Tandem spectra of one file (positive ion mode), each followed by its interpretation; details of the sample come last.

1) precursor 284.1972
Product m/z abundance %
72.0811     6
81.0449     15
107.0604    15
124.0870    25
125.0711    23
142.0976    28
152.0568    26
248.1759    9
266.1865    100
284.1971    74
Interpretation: Ion C14H26N3O3+, likely [M+H]+ of C14H25N3O3; structure open. tR 108 s.
Peaks:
284.1971 precursor
266.1865 C14H24N3O2+
248.1759 C14H22N3O+
142.0976 C6H12N3O+
125.0711 C6H9N2O+
124.0870 C6H10N3+
107.0604 C6H7N2+
81.0449 C4H5N2+
72.0811 C4H10N+
Ranked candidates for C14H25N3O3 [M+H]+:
CCCCCC(O)CC(=O)NC(CO)Cc1cnc[nH]1 (in silico): 7%
CCC(O)CCCCC(=O)NC(CO)Cc1cnc[nH]1 (in silico): 3%
O=C(CCCCCCCO)NC(CO)Cc1cnc[nH]1 (in silico): 3%
other: 87%

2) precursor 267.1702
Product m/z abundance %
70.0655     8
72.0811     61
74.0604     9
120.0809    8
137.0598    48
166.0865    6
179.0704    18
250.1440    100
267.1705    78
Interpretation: Composition C14H23N2O3+; not identified further. Class: Phenols. tR 113 s.
Peaks:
267.1705 precursor
250.1440 C14H20NO3+
179.0704 C10H11O3+
166.0865 C9H12NO2+
137.0598 C8H9O2+
120.0809 C8H10N+
74.0604 C3H8NO+
72.0811 C4H10N+
70.0655 C4H8N+

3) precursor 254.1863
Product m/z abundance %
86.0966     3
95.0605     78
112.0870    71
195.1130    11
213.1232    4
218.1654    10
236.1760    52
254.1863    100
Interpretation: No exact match. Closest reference: 3-hydroxyundecanoyl histamine, CCCCCCCCC(O)CC(=O)NCCc1c[nH]cn1 ([M+H]+ 296.2333), shifted by -42.0470 (-C3H6). That gives C13H23N3O2 ([M+H]+). Likely change: C3H6 fewer (shorter chain). Treat the relationship as a lead only. tR 123 s.
Peaks:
254.1863 precursor
236.1760 C13H22N3O+
218.1654 C13H20N3+
112.0870 C5H10N3+
95.0605 C5H7N2+

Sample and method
Source given for the study: 818|Bacteroides thetaiotaomicron
Acquired on: Q Exactive
Medium: PSB
Extract: C18 SPE, methanol-water (1:1)
Treatment: Tomato extract
Time: 0 h
Method: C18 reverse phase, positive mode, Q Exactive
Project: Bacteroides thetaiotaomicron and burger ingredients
